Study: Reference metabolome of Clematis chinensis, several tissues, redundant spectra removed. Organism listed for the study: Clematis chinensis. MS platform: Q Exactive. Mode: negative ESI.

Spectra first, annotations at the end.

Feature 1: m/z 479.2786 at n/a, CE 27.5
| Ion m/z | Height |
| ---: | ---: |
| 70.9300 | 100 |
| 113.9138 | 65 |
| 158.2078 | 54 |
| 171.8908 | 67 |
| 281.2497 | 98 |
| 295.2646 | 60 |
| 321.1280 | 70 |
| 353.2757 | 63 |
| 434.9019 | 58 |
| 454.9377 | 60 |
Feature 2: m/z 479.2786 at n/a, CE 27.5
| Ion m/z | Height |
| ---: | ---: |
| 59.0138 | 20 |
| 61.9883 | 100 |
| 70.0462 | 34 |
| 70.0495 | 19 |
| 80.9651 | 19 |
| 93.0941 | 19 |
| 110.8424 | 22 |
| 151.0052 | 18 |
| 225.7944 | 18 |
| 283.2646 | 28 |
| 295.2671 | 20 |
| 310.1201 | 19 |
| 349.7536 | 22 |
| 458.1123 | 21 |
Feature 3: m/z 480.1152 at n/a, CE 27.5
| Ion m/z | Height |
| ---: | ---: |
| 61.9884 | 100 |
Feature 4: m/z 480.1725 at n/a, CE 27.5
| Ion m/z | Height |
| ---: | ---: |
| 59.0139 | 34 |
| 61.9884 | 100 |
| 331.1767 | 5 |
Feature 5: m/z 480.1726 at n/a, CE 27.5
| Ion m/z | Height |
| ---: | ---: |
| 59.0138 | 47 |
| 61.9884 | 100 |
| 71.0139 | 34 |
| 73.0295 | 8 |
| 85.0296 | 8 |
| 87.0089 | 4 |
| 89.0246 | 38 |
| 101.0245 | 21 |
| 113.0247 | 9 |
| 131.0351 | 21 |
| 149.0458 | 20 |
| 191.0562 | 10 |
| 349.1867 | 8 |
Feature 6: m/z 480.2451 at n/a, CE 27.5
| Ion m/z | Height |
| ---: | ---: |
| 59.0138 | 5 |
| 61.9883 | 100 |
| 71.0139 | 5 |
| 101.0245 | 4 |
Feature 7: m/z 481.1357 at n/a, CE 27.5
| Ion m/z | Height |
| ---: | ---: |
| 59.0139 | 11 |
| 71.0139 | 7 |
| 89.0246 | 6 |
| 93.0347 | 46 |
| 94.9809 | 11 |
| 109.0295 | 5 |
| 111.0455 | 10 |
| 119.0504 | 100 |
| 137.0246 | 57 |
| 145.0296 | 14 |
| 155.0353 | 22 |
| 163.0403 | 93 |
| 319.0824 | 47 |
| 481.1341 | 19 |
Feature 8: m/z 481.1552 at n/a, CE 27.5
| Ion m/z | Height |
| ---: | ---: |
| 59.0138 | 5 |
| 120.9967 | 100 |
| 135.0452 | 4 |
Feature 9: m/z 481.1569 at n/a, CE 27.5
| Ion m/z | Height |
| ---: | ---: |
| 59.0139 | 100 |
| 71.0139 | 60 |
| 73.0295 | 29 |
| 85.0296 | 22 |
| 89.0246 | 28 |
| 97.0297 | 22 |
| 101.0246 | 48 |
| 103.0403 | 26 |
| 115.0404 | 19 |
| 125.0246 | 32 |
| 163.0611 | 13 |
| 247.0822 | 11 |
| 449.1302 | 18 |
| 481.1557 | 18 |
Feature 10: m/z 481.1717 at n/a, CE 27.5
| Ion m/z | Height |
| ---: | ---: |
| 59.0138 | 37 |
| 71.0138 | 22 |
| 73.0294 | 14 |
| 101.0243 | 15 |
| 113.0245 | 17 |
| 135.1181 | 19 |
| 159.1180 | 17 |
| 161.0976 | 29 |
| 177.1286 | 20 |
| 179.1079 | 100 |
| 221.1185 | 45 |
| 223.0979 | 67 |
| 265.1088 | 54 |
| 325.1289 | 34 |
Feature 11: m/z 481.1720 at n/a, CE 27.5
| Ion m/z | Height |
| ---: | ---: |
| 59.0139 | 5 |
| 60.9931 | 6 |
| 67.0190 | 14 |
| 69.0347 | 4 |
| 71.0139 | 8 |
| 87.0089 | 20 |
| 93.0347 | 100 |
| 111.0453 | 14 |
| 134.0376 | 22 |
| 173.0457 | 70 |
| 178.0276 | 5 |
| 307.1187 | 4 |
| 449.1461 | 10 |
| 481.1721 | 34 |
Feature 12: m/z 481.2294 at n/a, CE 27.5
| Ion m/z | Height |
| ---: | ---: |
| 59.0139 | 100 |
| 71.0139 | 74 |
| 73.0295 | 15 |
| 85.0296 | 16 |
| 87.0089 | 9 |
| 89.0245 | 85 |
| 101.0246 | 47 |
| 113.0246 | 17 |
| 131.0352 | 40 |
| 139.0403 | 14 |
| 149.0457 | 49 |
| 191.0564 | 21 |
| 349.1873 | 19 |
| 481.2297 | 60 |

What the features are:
1 (479.2786): No annotation.
2 (479.2786): No confident match or formula.
3 (480.1152): Level 4: C21H22NO12-.
4 (480.1725): Formula only (level 4): ion C19H30NO13-; adduct uncertain.
Peaks: 59.0139 C2H3O2-; 331.1767 C16H27O7-
5 (480.1726): Precursor ion composition C19H30NO13-; no structure assigned.
Peaks: 59.0138 C2H3O2-; 71.0139 C3H3O2-; 73.0295 C3H5O2-; 85.0296 C4H5O2-; 87.0089 C3H3O3-; 89.0246 C3H5O3-; 101.0245 C4H5O3-; 113.0247 C5H5O3-; 131.0351 C5H7O4-; 149.0458 C5H9O5-; 191.0562 C7H11O6-; 349.1867 C16H29O8-
6 (480.2451): Level 4: C21H38NO11-.
Peaks: 59.0138 C2H3O2-; 71.0139 C3H3O2-; 101.0245 C4H5O3-
7 (481.1357): Ion C22H25O12-, likely [M-H]- of C22H26O12; structure open.
Peaks: 59.0139 C2H3O2-; 71.0139 C3H3O2-; 89.0246 C3H5O3-; 93.0347 C6H5O-; 109.0295 C6H5O2-; 111.0455 C6H7O2-; 119.0504 C8H7O-; 137.0246 C7H5O3-; 145.0296 C9H5O2-; 155.0353 C7H7O4-; 163.0403 C9H7O3-; 319.0824 C16H15O7-; 481.1341 C22H25O12- precursor
8 (481.1552): No confident match or formula.
9 (481.1569): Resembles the [M+HCOO]- spectrum of a known compound (Cc1occc(=O)c1OC1OC(COC2OCC(O)(CO)C2O)C(O)C(O)C1O, m/z 465.1250); the precursor differs by +CH4. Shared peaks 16, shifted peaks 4. That gives C18H28O12 ([M+HCOO]-). The link is tentative.
Peaks: 59.0139 C2H3O2-; 71.0139 C3H3O2-; 73.0295 C3H5O2-; 85.0296 C4H5O2-; 89.0246 C3H5O3-; 97.0297 C5H5O2-; 101.0246 C4H5O3-; 103.0403 C4H7O3-; 115.0404 C5H7O3-; 125.0246 C6H5O3-; 481.1557 C19H29O14- precursor
10 (481.1717): Ion formula probably C23H29O11-.
Peaks: 59.0138 C2H3O2-; 71.0138 C3H3O2-; 73.0294 C3H5O2-; 101.0243 C4H5O3-; 113.0245 C5H5O3-; 135.1181 C10H15-; 159.1180 C12H15-; 161.0976 C11H13O-; 177.1286 C12H17O-; 179.1079 C11H15O2-; 221.1185 C13H17O3-; 223.0979 C12H15O4-; 265.1088 C14H17O5-; 325.1289 C16H21O7-
11 (481.1720): Ion C23H29O11-, likely [M-H]- of C23H30O11; structure open.
Peaks: 59.0139 C2H3O2-; 60.9931 CHO3-; 67.0190 C4H3O-; 69.0347 C4H5O-; 71.0139 C3H3O2-; 87.0089 C3H3O3-; 93.0347 C6H5O-; 111.0453 C6H7O2-; 134.0376 C8H6O2-•; 173.0457 C7H9O5-; 307.1187 C16H19O6-; 449.1461 C22H25O10- loss of CH4O; 481.1721 C23H29O11- precursor
12 (481.2294): The ion is C21H37O12-.
Peaks: 59.0139 C2H3O2-; 71.0139 C3H3O2-; 73.0295 C3H5O2-; 85.0296 C4H5O2-; 87.0089 C3H3O3-; 89.0245 C3H5O3-; 101.0246 C4H5O3-; 113.0246 C5H5O3-; 131.0352 C5H7O4-; 139.0403 C7H7O3-; 149.0457 C5H9O5-; 191.0564 C7H11O6-; 349.1873 C16H29O8-; 481.2297 C21H37O12- precursor
